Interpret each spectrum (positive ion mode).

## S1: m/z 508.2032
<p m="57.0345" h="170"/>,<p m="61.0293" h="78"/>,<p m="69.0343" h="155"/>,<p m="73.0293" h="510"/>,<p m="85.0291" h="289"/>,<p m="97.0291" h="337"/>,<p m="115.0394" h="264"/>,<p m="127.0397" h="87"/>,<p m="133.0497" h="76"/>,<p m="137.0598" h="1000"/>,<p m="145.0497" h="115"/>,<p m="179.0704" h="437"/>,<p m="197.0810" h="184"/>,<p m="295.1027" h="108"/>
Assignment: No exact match. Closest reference: 2-(4-Methoxyphenyl)ethyl 6-O-alpha-L-arabinopyranosyl-beta-D-glucopyranoside, COc1ccc(CCOC2OC(COC3OCC(O)C(O)C3O)C(O)C(O)C2O)cc1 ([M+NH4]+ 464.2126), shifted by +43.9898 (+CO2). Likely C21H30O13, observed as [M+NH4]+. The scaffold is a hypothesis. It comes off at 55 s.

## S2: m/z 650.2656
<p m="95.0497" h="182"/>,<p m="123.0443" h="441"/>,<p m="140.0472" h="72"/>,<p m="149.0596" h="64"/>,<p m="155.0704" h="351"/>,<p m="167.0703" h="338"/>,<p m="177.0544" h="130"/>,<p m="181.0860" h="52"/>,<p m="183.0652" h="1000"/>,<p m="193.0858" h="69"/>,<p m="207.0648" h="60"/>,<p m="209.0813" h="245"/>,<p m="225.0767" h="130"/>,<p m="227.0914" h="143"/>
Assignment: Ion C28H44NO16+, likely [M+NH4]+ of C28H40O16; structure open. (p = 0.95). It comes off at 58 s.

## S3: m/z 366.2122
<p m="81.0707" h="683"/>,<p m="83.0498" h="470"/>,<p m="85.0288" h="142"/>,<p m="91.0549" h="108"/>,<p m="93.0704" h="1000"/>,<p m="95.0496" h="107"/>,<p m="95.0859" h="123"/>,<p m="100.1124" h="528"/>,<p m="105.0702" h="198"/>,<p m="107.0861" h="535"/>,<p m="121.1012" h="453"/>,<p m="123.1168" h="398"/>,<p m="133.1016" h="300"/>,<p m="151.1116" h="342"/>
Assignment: The ion is C16H32NO8+. (p = 1.00). It comes off at 60 s.

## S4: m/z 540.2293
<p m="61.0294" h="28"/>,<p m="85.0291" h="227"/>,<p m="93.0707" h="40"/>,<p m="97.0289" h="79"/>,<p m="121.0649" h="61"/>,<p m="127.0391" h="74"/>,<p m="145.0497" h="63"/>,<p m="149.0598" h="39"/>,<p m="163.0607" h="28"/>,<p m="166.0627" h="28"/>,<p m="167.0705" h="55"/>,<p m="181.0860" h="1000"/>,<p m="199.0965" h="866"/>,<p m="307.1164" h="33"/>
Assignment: Level 3: related to the [M+NH4]+ ion of jasminoside R, CC1=C(C(=O)OC2OC(COC3OC(CO)C(O)C(O)C3O)C(O)C(O)C2O)C(C)(C)CC=C1, with +O2 (+31.9898 Da). Formula C22H34O14, [M+NH4]+. The link is tentative. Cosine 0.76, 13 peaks. It comes off at 50 s.

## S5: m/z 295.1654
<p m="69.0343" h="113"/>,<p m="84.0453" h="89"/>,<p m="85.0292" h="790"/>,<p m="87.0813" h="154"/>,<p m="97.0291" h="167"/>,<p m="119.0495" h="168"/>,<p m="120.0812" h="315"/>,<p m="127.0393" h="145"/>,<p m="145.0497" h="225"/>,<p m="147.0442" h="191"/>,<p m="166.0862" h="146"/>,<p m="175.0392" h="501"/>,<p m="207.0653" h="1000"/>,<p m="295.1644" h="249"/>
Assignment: Level 4: C15H22N2O4 | [M+H]+. It comes off at 55 s.

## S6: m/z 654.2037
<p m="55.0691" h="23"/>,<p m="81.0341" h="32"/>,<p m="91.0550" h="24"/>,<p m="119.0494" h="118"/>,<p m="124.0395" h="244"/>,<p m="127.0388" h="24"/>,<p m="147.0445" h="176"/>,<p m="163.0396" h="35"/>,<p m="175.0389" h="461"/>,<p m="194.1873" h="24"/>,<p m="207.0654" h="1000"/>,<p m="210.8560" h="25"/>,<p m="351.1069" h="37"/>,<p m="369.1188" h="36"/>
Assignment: Best ion formula, uncertain: C29H36NO16+. (p = 0.69). It comes off at 54 s.

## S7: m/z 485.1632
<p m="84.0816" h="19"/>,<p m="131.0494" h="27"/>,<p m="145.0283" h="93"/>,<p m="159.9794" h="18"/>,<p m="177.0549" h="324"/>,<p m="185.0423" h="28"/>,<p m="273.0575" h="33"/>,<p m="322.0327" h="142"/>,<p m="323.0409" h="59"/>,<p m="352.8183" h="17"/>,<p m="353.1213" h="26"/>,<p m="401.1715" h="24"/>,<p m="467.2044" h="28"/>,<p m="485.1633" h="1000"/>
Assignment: Ion C20H30NaO12+, likely [M+Na]+ of C20H30O12; structure open. Class: Organooxygen compounds. Another ion of the same compound would help confirm this. (p = 0.93). It comes off at 53 s.

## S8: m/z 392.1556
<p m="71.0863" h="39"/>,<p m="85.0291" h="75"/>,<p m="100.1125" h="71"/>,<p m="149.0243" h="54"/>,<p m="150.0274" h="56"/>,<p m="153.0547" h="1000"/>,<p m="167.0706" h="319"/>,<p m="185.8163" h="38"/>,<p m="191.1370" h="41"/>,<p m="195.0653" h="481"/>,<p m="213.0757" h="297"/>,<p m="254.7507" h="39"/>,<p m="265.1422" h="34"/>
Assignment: The ion is C16H26NO10+. Class: Organooxygen compounds. (p = 1.00). It comes off at 50 s.

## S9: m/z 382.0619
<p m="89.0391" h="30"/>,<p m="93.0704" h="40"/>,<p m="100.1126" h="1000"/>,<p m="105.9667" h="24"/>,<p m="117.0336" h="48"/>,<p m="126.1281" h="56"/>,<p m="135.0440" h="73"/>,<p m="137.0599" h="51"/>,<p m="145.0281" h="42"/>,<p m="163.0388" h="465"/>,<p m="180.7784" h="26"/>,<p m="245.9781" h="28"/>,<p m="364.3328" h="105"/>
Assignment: Level 4: C12H16NO13+. It comes off at 54 s.

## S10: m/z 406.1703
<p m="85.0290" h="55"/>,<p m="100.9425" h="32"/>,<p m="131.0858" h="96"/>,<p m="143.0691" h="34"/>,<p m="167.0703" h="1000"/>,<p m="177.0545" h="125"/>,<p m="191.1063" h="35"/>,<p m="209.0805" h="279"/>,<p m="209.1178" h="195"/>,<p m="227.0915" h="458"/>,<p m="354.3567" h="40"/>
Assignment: Ion C17H28NO10+, likely [M+NH4]+ of C17H24O10; structure open. Class: Organooxygen compounds. (p = 0.97). It comes off at 61 s.
Structure candidates for C17H24O10 [M+NH4]+, most likely first: COc1cc(CCC(=O)O)cc(OC)c1OC1OC(CO)C(O)C(O)C1O (in silico), p=0.16; COc1cc(CCC(=O)OC2OC(CO)C(O)C(O)C2O)cc(OC)c1O (in silico), p=0.03; other, p=0.81

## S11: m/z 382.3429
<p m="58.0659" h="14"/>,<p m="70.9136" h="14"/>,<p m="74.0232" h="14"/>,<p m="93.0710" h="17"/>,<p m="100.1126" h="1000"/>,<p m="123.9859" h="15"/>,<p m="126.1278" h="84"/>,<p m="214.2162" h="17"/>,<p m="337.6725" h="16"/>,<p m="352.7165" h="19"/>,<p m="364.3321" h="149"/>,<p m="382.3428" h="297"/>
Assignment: Ion C22H44N3O2+, likely [M+H]+ of C22H43N3O2; structure open. (p = 0.82). It comes off at 58 s.

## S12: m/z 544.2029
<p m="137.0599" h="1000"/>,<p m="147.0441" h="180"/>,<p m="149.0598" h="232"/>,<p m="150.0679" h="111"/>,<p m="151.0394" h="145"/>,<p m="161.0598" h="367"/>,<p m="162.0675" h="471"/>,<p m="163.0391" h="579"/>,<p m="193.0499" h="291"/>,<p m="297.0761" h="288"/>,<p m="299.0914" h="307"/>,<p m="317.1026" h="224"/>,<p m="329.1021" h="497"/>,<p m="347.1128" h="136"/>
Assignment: Ion C24H34NO13+, likely [M+NH4]+ of C24H30O13; structure open. (p = 0.99). It comes off at 51 s.

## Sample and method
Source: Solanum tuberosum
Acquired on: Orbitrap
Sample: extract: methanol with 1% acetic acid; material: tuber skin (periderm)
